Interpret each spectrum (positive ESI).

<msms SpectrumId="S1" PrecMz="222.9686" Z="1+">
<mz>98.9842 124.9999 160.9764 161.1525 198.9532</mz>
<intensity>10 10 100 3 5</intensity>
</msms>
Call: The ion is C4H10Cl2O4P+. May be an in-source fragment. Observed at 38.7 min.

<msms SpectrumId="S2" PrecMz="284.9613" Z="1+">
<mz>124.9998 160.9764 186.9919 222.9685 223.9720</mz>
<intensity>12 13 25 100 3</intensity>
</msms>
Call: Level 2: Tris(2-chloroethyl) phosphate | C6H12Cl3O4P | [M+H]+ | O=P(OCCCl)(OCCCl)OCCCl Stereochemistry is not determined. Compound class: Organic acids and derivatives > Organic phosphoric acids and derivatives. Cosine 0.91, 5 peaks. Observed at 38.3 min.

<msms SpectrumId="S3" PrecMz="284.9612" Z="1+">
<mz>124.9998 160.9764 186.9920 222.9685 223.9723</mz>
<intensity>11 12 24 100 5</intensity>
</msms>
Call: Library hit: Tris(2-chloroethyl) phosphate; C6H12Cl3O4P; [M+H]+; ClCCOP(=O)(OCCCl)OCCCl. Observed at 38.3 min.

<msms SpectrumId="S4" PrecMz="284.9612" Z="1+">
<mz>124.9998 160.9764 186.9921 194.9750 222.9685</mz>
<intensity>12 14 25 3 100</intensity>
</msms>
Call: Putatively Tris(2-chloroethyl) phosphate (C6H12Cl3O4P, [M+H]+): C(CCl)OP(=O)(OCCCl)OCCCl. (Organic acids and derivatives > Organic phosphoric acids and derivatives). Observed at 38.9 min.

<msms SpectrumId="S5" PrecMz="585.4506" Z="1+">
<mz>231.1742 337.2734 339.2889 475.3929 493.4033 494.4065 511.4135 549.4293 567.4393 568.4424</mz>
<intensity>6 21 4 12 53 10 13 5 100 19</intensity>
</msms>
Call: Precursor ion composition C37H61O5+; no structure assigned. Observed at 30.4 min.
Assigned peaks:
m/z 231.1742 C16H23O+
m/z 337.2734 C21H37O3+
m/z 339.2889 C21H39O3+
m/z 475.3929 C34H51O+
m/z 493.4033 C34H53O2+ (loss of C3H8O3)
m/z 511.4135 C34H55O3+ (loss of C3H6O2)
m/z 549.4293 C37H57O3+ (loss of 2 H2O)
m/z 567.4393 C37H59O4+ (loss of H2O)

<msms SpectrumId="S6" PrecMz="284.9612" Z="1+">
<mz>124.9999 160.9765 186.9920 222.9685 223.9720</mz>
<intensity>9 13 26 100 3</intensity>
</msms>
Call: Level 2: Tris(2-chloroethyl) phosphate | C6H12Cl3O4P | [M+H]+ | O(CCCl)P(=O)(OCCCl)OCCCl. Observed at 39.4 min.

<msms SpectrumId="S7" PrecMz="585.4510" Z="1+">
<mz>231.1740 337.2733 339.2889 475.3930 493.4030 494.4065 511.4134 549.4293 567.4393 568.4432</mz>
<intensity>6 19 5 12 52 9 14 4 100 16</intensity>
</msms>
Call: The ion is best explained as C37H61O5+. Observed at 29.9 min.
Assigned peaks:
m/z 231.1740 C16H23O+
m/z 337.2733 C21H37O3+
m/z 339.2889 C21H39O3+
m/z 475.3930 C34H51O+
m/z 493.4030 C34H53O2+ (loss of C3H8O3)
m/z 511.4134 C34H55O3+ (loss of C3H6O2)
m/z 549.4293 C37H57O3+ (loss of 2 H2O)
m/z 567.4393 C37H59O4+ (loss of H2O)

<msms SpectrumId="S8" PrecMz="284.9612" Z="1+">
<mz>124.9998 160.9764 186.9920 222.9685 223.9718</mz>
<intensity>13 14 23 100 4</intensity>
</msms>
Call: [M+H]+ of Tris(2-chloroethyl) phosphate (C6H12Cl3O4P); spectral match. O=P(OCCCl)(OCCCl)OCCCl. Observed at 39.2 min.

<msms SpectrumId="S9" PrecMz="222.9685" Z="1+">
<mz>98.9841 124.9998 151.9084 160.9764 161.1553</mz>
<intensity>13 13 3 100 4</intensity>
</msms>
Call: The ion is C4H10Cl2O4P+. May be an in-source fragment. Observed at 38.3 min.

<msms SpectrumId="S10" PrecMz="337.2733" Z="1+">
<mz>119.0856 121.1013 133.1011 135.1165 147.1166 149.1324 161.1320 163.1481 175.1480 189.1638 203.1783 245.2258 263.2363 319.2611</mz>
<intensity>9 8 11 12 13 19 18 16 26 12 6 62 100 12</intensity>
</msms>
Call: The ion is C21H37O3+. Observed at 30.8 min.
Assigned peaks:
m/z 119.0856 C9H11+
m/z 121.1013 C9H13+
m/z 133.1011 C10H13+
m/z 135.1165 C10H15+
m/z 147.1166 C11H15+
m/z 149.1324 C11H17+
m/z 161.1320 C12H17+
m/z 163.1481 C12H19+
m/z 175.1480 C13H19+
m/z 189.1638 C14H21+
m/z 245.2258 C18H29+ (loss of C3H8O3)
m/z 263.2363 C18H31O+ (loss of C3H6O2)

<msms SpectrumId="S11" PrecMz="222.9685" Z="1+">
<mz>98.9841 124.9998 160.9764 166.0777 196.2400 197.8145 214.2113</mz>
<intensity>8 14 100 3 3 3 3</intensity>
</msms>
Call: The ion is C4H10Cl2O4P+. May be an in-source fragment. Observed at 38.4 min.

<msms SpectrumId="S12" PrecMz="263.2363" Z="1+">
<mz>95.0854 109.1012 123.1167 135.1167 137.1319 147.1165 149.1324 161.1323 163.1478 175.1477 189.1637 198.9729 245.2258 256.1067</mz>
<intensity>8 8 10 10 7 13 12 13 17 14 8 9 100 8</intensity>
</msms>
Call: Formula only (level 4): ion C18H31O+; adduct uncertain. Observed at 29.5 min.
Assigned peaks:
m/z 95.0854 C7H11+
m/z 109.1012 C8H13+
m/z 123.1167 C9H15+
m/z 135.1167 C10H15+
m/z 137.1319 C10H17+
m/z 147.1165 C11H15+
m/z 149.1324 C11H17+
m/z 161.1323 C12H17+
m/z 163.1478 C12H19+
m/z 175.1477 C13H19+ (loss of C5H12O)
m/z 189.1637 C14H21+ (loss of C4H10O)
m/z 245.2258 C18H29+ (loss of H2O)

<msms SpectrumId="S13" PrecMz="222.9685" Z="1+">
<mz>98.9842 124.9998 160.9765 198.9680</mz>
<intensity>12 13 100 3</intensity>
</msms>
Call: The ion is C4H10Cl2O4P+. May be an in-source fragment. Observed at 38.9 min.

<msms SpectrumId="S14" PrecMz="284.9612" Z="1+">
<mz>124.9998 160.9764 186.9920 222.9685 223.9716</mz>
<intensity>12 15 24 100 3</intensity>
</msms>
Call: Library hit: Tris(2-chloroethyl) phosphate; C6H12Cl3O4P; [M+H]+; ClCCOP(=O)(OCCCl)OCCCl. No standard was run, so an isomer is possible. Compound class: Organic phosphoric acids and derivatives. Observed at 39.0 min.

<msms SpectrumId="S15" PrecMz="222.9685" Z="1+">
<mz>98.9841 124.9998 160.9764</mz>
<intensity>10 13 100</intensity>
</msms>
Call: The ion is C4H10Cl2O4P+. May be an in-source fragment. Observed at 38.8 min.

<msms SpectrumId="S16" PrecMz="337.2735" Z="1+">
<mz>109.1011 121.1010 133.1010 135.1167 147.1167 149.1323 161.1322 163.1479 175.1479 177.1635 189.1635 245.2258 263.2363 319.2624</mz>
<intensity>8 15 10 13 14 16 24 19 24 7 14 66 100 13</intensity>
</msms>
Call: The ion is C21H37O3+. Observed at 29.4 min.
Assigned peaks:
m/z 109.1011 C8H13+
m/z 121.1010 C9H13+
m/z 133.1010 C10H13+
m/z 135.1167 C10H15+
m/z 147.1167 C11H15+
m/z 149.1323 C11H17+
m/z 161.1322 C12H17+
m/z 163.1479 C12H19+
m/z 175.1479 C13H19+
m/z 177.1635 C13H21+
m/z 189.1635 C14H21+
m/z 245.2258 C18H29+ (loss of C3H8O3)
m/z 263.2363 C18H31O+ (loss of C3H6O2)
m/z 319.2624 C21H35O2+ (loss of H2O)

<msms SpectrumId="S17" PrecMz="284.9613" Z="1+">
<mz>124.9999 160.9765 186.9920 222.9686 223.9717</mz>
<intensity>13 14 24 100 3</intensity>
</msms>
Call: Level 2: Tris(2-chloroethyl) phosphate | C6H12Cl3O4P | [M+H]+ | O=P(OCCCl)(OCCCl)OCCCl. Observed at 39.3 min.

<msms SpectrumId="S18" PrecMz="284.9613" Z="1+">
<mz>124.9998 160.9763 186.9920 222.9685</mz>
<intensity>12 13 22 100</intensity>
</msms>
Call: Putatively Tris(2-chloroethyl) phosphate (C6H12Cl3O4P, [M+H]+): O=P(OCCCl)(OCCCl)OCCCl. (Organic acids and derivatives / Organic phosphoric acids and derivatives). Observed at 38.8 min.

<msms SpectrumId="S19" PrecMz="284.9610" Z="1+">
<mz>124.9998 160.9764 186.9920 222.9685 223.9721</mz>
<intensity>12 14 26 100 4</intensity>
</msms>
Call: Neutral formula C6H12Cl3O4P ([M+H]+); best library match Tris(2-chloroethyl) phosphate, SMILES P(=O)(OCCCl)(OCCCl)OCCCl. Belongs to Organic phosphoric acids and derivatives. Observed at 39.2 min.

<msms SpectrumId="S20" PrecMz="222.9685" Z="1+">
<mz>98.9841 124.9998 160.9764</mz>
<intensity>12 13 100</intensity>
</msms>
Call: The ion is C4H10Cl2O4P+. May be an in-source fragment. Observed at 39.4 min.

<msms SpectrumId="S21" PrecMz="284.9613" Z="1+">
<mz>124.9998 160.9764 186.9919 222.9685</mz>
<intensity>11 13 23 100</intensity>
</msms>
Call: Neutral formula C6H12Cl3O4P ([M+H]+); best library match Tris(2-chloroethyl) phosphate, SMILES O=P(OCCCl)(OCCCl)OCCCl. Observed at 38.2 min.

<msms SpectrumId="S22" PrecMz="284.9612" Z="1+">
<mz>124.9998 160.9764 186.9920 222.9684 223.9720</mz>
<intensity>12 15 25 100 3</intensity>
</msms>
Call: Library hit: Tris(2-chloroethyl) phosphate; C6H12Cl3O4P; [M+H]+; ClCCOP(=O)(OCCCl)OCCCl. Observed at 39.5 min.

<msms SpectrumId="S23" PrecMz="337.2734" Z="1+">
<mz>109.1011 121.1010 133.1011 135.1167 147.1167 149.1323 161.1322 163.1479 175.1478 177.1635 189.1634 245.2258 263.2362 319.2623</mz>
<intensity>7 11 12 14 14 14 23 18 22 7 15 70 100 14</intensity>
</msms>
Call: The ion is C21H37O3+. Likely class: Fatty Acyls. Observed at 29.5 min.
Assigned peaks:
m/z 109.1011 C8H13+
m/z 121.1010 C9H13+
m/z 133.1011 C10H13+
m/z 135.1167 C10H15+
m/z 147.1167 C11H15+
m/z 149.1323 C11H17+
m/z 161.1322 C12H17+
m/z 163.1479 C12H19+
m/z 175.1478 C13H19+
m/z 177.1635 C13H21+
m/z 189.1634 C14H21+
m/z 245.2258 C18H29+ (loss of C3H8O3)
m/z 263.2362 C18H31O+ (loss of C3H6O2)
m/z 319.2623 C21H35O2+ (loss of H2O)

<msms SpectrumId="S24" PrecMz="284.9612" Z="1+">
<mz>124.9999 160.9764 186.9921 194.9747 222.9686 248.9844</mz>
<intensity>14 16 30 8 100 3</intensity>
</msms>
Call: Tris(2-chloroethyl) phosphate, C6H12Cl3O4P, [M+H]+, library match (level 2). SMILES O=P(OCCCl)(OCCCl)OCCCl. Belongs to Organic phosphoric acids and derivatives. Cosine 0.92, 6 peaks. Observed at 38.7 min.
Assigned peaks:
m/z 248.9844 C6H12Cl2O4P+ (loss of HCl)

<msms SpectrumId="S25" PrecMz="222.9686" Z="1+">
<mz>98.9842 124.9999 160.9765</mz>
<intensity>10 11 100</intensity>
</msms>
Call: The ion is C4H10Cl2O4P+. May be an in-source fragment. Observed at 39.3 min.

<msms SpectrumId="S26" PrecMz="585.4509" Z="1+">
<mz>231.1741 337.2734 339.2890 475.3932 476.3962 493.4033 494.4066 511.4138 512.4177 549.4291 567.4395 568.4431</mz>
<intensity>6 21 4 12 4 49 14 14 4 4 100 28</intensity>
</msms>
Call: The ion is best explained as C37H61O5+. Observed at 29.7 min.
Assigned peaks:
m/z 231.1741 C16H23O+
m/z 337.2734 C21H37O3+
m/z 339.2890 C21H39O3+
m/z 475.3932 C34H51O+
m/z 493.4033 C34H53O2+ (loss of C3H8O3)
m/z 511.4138 C34H55O3+ (loss of C3H6O2)
m/z 549.4291 C37H57O3+ (loss of 2 H2O)
m/z 567.4395 C37H59O4+ (loss of H2O)

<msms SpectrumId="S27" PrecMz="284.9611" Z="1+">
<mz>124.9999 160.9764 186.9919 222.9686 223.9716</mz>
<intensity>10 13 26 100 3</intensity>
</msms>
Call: Putatively Tris(2-chloroethyl) phosphate (C6H12Cl3O4P, [M+H]+): O=P(OCCCl)(OCCCl)OCCCl. (Organic acids and derivatives > Organic phosphoric acids and derivatives). Observed at 39.0 min.

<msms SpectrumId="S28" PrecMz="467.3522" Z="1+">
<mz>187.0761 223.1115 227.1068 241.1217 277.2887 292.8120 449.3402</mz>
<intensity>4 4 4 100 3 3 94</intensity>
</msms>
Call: The ion is C31H47O3+. Observed at 31.4 min.
Assigned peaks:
m/z 223.1115 C16H15O+
m/z 227.1068 C15H15O2+
m/z 241.1217 C16H17O2+
m/z 449.3402 C31H45O2+ (loss of H2O)
Structure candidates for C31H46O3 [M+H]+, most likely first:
CC(=CCC1=C(C)C(=O)c2ccccc2C1=O)CC(O)CC(C)CCCC(C)CCCC(C)C, p=0.16
Phytonadione epoxide, (E,2S,3R)-, CC(=CCC12OC1(C)C(=O)c1ccccc1C2=O)CCCC(C)CCCC(C)CCCC(C)C, p=0.14
omega-hydroxyphylloquinone, CC(=CCC1=C(C)C(=O)c2ccccc2C1=O)CCCC(C)CCCC(C)CCCC(C)CO, p=0.11
none of these, p=0.59

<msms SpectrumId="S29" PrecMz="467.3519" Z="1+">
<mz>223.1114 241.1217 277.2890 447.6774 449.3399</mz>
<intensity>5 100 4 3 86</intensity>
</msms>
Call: The ion is C31H47O3+. Likely class: Prenol lipids. Observed at 31.3 min.
Assigned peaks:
m/z 223.1114 C16H15O+
m/z 241.1217 C16H17O2+
m/z 277.2890 C20H37+
Structure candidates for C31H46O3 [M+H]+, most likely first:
CC(=CCC1=C(C)C(=O)c2ccccc2C1=O)CC(O)CC(C)CCCC(C)CCCC(C)C, p=0.16
Phytonadione epoxide, (E,2S,3R)-, CC(=CCC12OC1(C)C(=O)c1ccccc1C2=O)CCCC(C)CCCC(C)CCCC(C)C, p=0.14
omega-hydroxyphylloquinone, CC(=CCC1=C(C)C(=O)c2ccccc2C1=O)CCCC(C)CCCC(C)CCCC(C)CO, p=0.11
none of these, p=0.59

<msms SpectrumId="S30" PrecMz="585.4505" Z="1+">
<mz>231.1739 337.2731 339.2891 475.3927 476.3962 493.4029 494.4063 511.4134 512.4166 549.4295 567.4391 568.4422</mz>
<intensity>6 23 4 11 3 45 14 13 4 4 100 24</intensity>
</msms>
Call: Formula only (level 4): ion C37H61O5+; adduct uncertain. Observed at 30.3 min.
Assigned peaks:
m/z 231.1739 C16H23O+
m/z 337.2731 C21H37O3+
m/z 339.2891 C21H39O3+
m/z 475.3927 C34H51O+
m/z 493.4029 C34H53O2+ (loss of C3H8O3)
m/z 511.4134 C34H55O3+ (loss of C3H6O2)
m/z 567.4391 C37H59O4+ (loss of H2O)

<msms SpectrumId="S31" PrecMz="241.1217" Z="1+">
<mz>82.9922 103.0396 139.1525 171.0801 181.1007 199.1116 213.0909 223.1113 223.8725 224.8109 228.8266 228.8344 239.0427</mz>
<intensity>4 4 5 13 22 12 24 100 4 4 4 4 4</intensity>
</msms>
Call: The ion is C16H17O2+. Observed at 31.3 min.
Assigned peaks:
m/z 171.0801 C12H11O+ (loss of C4H6O)
m/z 181.1007 C14H13+ (loss of C2H4O2)
m/z 199.1116 C14H15O+ (loss of C2H2O)
m/z 213.0909 C14H13O2+ (loss of C2H4)
m/z 223.1113 C16H15O+ (loss of H2O)

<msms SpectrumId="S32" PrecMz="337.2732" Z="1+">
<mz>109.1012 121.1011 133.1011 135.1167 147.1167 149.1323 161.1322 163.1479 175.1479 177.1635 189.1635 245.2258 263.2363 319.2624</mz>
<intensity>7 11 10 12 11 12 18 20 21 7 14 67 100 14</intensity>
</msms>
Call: The ion is C21H37O3+. Observed at 30.2 min.
Assigned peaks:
m/z 109.1012 C8H13+
m/z 121.1011 C9H13+
m/z 133.1011 C10H13+
m/z 135.1167 C10H15+
m/z 147.1167 C11H15+
m/z 149.1323 C11H17+
m/z 161.1322 C12H17+
m/z 163.1479 C12H19+
m/z 175.1479 C13H19+
m/z 177.1635 C13H21+
m/z 189.1635 C14H21+
m/z 245.2258 C18H29+ (loss of C3H8O3)
m/z 263.2363 C18H31O+ (loss of C3H6O2)
m/z 319.2624 C21H35O2+ (loss of H2O)

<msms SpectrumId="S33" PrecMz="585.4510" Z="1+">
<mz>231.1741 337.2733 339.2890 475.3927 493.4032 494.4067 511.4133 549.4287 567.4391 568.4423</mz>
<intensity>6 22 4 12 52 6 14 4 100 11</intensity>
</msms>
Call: The ion is best explained as C37H61O5+. Observed at 30.5 min.
Assigned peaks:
m/z 231.1741 C16H23O+
m/z 337.2733 C21H37O3+
m/z 339.2890 C21H39O3+
m/z 475.3927 C34H51O+
m/z 493.4032 C34H53O2+ (loss of C3H8O3)
m/z 511.4133 C34H55O3+ (loss of C3H6O2)
m/z 549.4287 C37H57O3+ (loss of 2 H2O)
m/z 567.4391 C37H59O4+ (loss of H2O)

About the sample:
Source: Ascophyllum nodosum
Mass spectrometer: LTQ Orbitrap
Study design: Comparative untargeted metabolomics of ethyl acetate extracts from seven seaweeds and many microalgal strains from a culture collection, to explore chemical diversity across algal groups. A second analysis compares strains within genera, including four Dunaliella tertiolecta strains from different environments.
This injection: extract: ethyl acetate; material: seaweed tissue extract
Data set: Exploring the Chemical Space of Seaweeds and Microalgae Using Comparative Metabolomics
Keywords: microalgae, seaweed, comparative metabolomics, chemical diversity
